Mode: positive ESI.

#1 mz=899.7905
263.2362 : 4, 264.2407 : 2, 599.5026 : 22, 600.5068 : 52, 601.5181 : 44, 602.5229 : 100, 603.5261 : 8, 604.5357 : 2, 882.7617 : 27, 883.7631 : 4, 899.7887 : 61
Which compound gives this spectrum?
Unassigned.

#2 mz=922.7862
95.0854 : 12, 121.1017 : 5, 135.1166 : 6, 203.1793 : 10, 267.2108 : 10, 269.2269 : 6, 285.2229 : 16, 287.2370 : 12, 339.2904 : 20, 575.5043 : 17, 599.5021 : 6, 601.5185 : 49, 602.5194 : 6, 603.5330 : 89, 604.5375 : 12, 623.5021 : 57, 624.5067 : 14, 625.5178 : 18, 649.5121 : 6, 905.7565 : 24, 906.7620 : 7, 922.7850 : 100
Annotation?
[M+NH4]+ of TG 56:7, C59H100O6 (rule-based lipid annotation).
Peak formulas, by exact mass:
95.0854 C7H11+
121.1017 C9H13+
135.1166 C10H15+
203.1793 C15H23+
267.2108 C20H27+
269.2269 C20H29+
287.2370 C20H31O+
339.2904 C21H39O3+
575.5043 C37H67O4+
599.5021 C39H67O4+
601.5185 C39H69O4+
603.5330 C39H71O4+
623.5021 C41H67O4+
625.5178 C41H69O4+
905.7565 C59H101O6+ (NH3 lost)
922.7850 C59H104NO6+ precursor

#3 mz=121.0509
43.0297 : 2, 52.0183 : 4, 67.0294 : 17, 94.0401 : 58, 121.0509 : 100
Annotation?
[M+H]+, C5H4N4, c1ncc2nc[nH]c2n1, Purine [level 2]. Class: Imidazopyrimidines. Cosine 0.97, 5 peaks.
Peak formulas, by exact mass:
52.0183 C3H2N+ (C2H3N3 lost)
67.0294 C3H3N2+ (C2H2N2 lost)
94.0401 C4H4N3+ (HCN lost)
121.0509 C5H5N4+ precursor

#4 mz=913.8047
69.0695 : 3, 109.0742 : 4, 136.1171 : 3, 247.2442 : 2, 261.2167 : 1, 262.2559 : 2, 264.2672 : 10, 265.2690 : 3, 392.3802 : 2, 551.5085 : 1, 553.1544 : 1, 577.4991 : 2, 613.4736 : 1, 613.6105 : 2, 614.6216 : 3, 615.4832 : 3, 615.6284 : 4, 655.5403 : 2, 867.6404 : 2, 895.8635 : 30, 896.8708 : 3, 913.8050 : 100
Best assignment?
Unassigned.

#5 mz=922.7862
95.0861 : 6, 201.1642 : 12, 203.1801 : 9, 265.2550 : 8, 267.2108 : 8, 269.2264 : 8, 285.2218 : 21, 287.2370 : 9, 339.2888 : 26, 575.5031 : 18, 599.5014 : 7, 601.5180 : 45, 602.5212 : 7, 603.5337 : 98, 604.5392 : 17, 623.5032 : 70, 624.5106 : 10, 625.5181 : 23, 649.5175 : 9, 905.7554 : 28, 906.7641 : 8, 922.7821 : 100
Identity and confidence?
Lipid: TG 56:7 (C59H100O6, [M+NH4]+).
Peak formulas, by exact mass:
95.0861 C7H11+
201.1642 C15H21+
203.1801 C15H23+
267.2108 C20H27+
269.2264 C20H29+
285.2218 C20H29O+
287.2370 C20H31O+
339.2888 C21H39O3+
575.5031 C37H67O4+
599.5014 C39H67O4+
601.5180 C39H69O4+
603.5337 C39H71O4+
623.5032 C41H67O4+
624.5106 C41H68O4+•
625.5181 C41H69O4+
649.5175 C43H69O4+
905.7554 C59H101O6+ (NH3 lost)
922.7821 C59H104NO6+ precursor

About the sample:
Species: Homo sapiens
MS platform: 6545 Q-TOF LC/MS
Dose: 50 uL injection
Title: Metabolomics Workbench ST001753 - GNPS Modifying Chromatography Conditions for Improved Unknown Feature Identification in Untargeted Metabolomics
